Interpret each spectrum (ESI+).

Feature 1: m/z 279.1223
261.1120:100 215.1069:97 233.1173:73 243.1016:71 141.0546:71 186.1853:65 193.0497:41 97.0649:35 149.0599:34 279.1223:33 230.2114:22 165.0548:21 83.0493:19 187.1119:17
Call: Ion formula C15H19O5+; adduct and structure open. Retention time: 3.8 min.
Annotated peaks: 83.0493: C5H7O+; 97.0649: C6H9O+; 141.0546: C7H9O3+; 149.0599: C9H9O2+; 165.0548: C9H9O3+; 187.1119: C13H15O+ (loss of C2H4O4); 193.0497: C10H9O4+ (loss of C5H10O); 215.1069: C14H15O2+ (loss of CH2O2 + H2O); 233.1173: C14H17O3+ (loss of CH2O2); 243.1016: C15H15O3+ (loss of 2 H2O); 261.1120: C15H17O4+ (loss of H2O); 279.1223: C15H19O5+ precursor

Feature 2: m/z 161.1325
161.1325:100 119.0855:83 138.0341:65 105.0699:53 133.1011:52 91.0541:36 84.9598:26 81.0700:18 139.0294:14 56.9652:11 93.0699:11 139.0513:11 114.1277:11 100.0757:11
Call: Ion formula C12H17+; adduct and structure open. Possibly formed in the source. Retention time: 4.7 min.
Annotated peaks: 81.0700: C6H9+ (loss of C6H8); 91.0541: C7H7+ (loss of C5H10); 93.0699: C7H9+ (loss of C5H8); 105.0699: C8H9+ (loss of C4H8); 119.0855: C9H11+ (loss of C3H6); 161.1325: C12H17+ precursor

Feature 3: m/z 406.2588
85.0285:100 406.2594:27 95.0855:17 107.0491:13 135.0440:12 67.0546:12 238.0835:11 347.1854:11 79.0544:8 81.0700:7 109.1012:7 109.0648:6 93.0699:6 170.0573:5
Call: Ion formula C23H36NO5+; adduct and structure open. Likely class: Fatty Acyls. Retention time: 4.8 min.
Annotated peaks: 67.0546: C5H7+; 79.0544: C6H7+; 81.0700: C6H9+; 85.0285: C4H5O2+; 93.0699: C7H9+; 95.0855: C7H11+; 107.0491: C7H7O+; 109.0648: C7H9O+; 109.1012: C8H13+; 135.0440: C8H7O2+; 238.0835: C12H14O5+•; 347.1854: C20H27O5+ (loss of C3H9N); 406.2594: C23H36NO5+ precursor

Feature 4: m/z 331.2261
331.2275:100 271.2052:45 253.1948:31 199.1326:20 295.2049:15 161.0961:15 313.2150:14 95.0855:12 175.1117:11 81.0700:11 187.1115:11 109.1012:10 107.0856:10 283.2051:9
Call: Ion formula C21H31O3+; adduct and structure open. Retention time: 4.0 min.
Annotated peaks: 81.0700: C6H9+; 95.0855: C7H11+; 107.0856: C8H11+; 109.1012: C8H13+; 161.0961: C11H13O+; 175.1117: C12H15O+; 187.1115: C13H15O+; 199.1326: C11H19O3+; 253.1948: C19H25+ (loss of C2H6O3); 271.2052: C19H27O+ (loss of C2H4O2); 283.2051: C20H27O+ (loss of CH4O2); 295.2049: C21H27O+ (loss of 2 H2O); 313.2150: C21H29O2+ (loss of H2O); 331.2275: C21H31O3+ precursor

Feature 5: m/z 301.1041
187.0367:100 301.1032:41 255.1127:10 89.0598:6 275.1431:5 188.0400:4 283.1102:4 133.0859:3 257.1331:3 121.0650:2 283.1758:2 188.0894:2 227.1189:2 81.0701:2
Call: Ion formula C15H18NaO5+; adduct and structure open. Another ion of the same compound would help confirm this. Retention time: 3.8 min.
Annotated peaks: 89.0598: C4H9O2+; 187.0367: C9H8NaO3+; 301.1032: C15H18NaO5+ precursor

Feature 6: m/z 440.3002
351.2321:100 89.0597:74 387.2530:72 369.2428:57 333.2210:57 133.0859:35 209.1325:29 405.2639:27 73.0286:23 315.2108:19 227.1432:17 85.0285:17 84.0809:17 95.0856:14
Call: C24H42NO6+; most likely C24H38O6 as [M+NH4]+. No structure assigned. Retention time: 4.0 min.
Annotated peaks: 73.0286: C3H5O2+; 85.0285: C4H5O2+; 95.0856: C7H11+; 209.1325: C16H17+; 227.1432: C16H19O+; 351.2321: C24H31O2+ (loss of H11NO4); 369.2428: C24H33O3+ (loss of H9NO3); 387.2530: C24H35O4+ (loss of 2 H2O + NH3); 405.2639: C24H37O5+ (loss of H2O + NH3)
Chance of each structure for C24H38O6 [M+NH4]+: CC(CCC(=O)O)C1CCC2C3C(=O)C(O)C4CC(O)CCC4(C)C3CC(O)C12C, p=15%; CC(CCC(=O)O)C1CCC2C3C(O)CC4CC(=O)C(O)CC4(C)C3CC(O)C12C, p=3%; something else, p=82%

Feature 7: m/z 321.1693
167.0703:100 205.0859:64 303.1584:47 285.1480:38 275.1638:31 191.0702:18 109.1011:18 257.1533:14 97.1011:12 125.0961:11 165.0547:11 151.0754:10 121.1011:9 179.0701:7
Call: Ion formula C18H25O5+; adduct and structure open. Retention time: 4.8 min.
Annotated peaks: 97.1011: C7H13+; 109.1011: C8H13+; 121.1011: C9H13+; 125.0961: C8H13O+; 151.0754: C9H11O2+; 165.0547: C9H9O3+; 167.0703: C9H11O3+; 179.0701: C10H11O3+; 191.0702: C11H11O3+; 205.0859: C12H13O3+; 257.1533: C17H21O2+ (loss of CH2O2 + H2O); 275.1638: C17H23O3+ (loss of CH2O2); 285.1480: C18H21O3+ (loss of 2 H2O); 303.1584: C18H23O4+ (loss of H2O)

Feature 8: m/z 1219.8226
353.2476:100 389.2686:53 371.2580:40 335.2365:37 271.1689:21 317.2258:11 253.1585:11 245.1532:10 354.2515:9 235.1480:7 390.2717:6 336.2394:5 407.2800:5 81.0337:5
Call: No confident match or formula. Retention time: 4.6 min.

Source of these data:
Organism: Homo sapiens
Instrument: Q Exactive
Study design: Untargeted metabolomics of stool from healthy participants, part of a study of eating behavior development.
Extract: ethanol-water (9:1)
Clinical group: healthy
Material: stool
Method: C18 RP-UHPLC, Q Exactive, positive mode
Data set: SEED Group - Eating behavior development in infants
Tags: Metabolomics
Repository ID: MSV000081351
